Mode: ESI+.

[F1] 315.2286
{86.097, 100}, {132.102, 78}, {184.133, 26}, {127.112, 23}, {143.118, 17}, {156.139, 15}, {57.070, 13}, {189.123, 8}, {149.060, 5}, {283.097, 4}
C16H31N2O4+; most likely C16H30N2O4 as [M+H]+. No structure assigned. Likely class: Carboxylic acids and derivatives. Estimated probability 0.98. Retention time: 4.2 min.
Fragment ions: m/z 189.123 C8H17N2O3+; m/z 184.133 C10H18NO2+; m/z 156.139 C9H18NO+; m/z 149.060 C9H9O2+; m/z 143.118 C7H15N2O+; m/z 132.102 C6H14NO2+; m/z 127.112 C8H15O+; m/z 86.097 C5H12N+; m/z 57.070 C4H9+
Possible structures for C16H30N2O4 [M+H]+ (probability): CCCCCCCC(=O)NCC(=O)NC(CC(C)C)C(=O)O (in silico) (15%); none of these (85%)

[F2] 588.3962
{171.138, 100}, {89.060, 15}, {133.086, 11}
C27H58NO12+; most likely C27H54O12 as [M+NH4]+. No structure assigned. Likely class: Glycerolipids. Estimated probability 0.99. Retention time: 4.2 min.
Fragment ions: m/z 171.138 C10H19O2+; m/z 133.086 C6H13O3+; m/z 89.060 C4H9O2+
Possible structures for C27H54O12 [M+NH4]+ (probability): CCCCCCCC(=O)OCCOCCOCCOCCOCC(O)COCCOCCOCCOCCO (48%); CCCCCCCC(=O)OCCOCCOCCOCCOCCOCCOCCOCCOCC(O)CO (8%); none of these (44%)

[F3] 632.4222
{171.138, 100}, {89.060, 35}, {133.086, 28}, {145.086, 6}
C29H62NO13+; most likely C29H58O13 as [M+NH4]+. No structure assigned. Likely class: Glycerolipids. Estimated probability 0.99. Retention time: 4.2 min.
Fragment ions: m/z 171.138 C10H19O2+; m/z 145.086 C7H13O3+; m/z 133.086 C6H13O3+; m/z 89.060 C4H9O2+
Possible structures for C29H58O13 [M+NH4]+ (probability): CCCCCCCC(=O)OCCOCCOCCOCCOCCOCC(O)COCCOCCOCCOCCO (in silico) (9%); CCCCCCCC(=O)OCCOCCOCCOCCOCCOCCOCCOCCOCCOCC(O)CO (in silico) (6%); none of these (85%)

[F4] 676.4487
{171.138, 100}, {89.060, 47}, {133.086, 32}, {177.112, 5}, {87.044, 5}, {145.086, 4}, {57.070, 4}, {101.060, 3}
C31H66NO14+; most likely C31H62O14 as [M+NH4]+. No structure assigned. Likely class: Glycerolipids. Estimated probability 0.99. Retention time: 4.2 min.
Fragment ions: m/z 177.112 C8H17O4+; m/z 171.138 C10H19O2+; m/z 145.086 C7H13O3+; m/z 133.086 C6H13O3+; m/z 89.060 C4H9O2+; m/z 87.044 C4H7O2+
Possible structures for C31H62O14 [M+NH4]+ (probability): CCCCCCCC(=O)OCCOCCOCCOCCOCCOCCOCC(O)COCCOCCOCCOCCO (in silico) (11%); CCCCCCCC(=O)OCCOCCOCCOCCOCCOCCOCCOCCOCCOCCOCC(O)CO (in silico) (4%); CCCCCCCC(=O)OCCOCCOCCOCCOCCOCCOCCOCC(O)COCCOCCOCCO (in silico) (3%); none of these (82%)

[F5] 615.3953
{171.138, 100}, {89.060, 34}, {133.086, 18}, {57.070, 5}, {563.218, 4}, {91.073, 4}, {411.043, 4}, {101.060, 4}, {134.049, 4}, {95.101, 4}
Composition C29H59O13+; not identified further. Another ion of the same compound would help confirm this. Estimated probability 0.97. Retention time: 4.3 min.
Fragment ions: m/z 171.138 C10H19O2+; m/z 133.086 C6H13O3+; m/z 101.060 C5H9O2+; m/z 89.060 C4H9O2+; m/z 57.070 C4H9+

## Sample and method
Source: Homo sapiens
Acquired on: Q Exactive
This injection: material: skin swab
Data set: Pharm vs Control Skin study
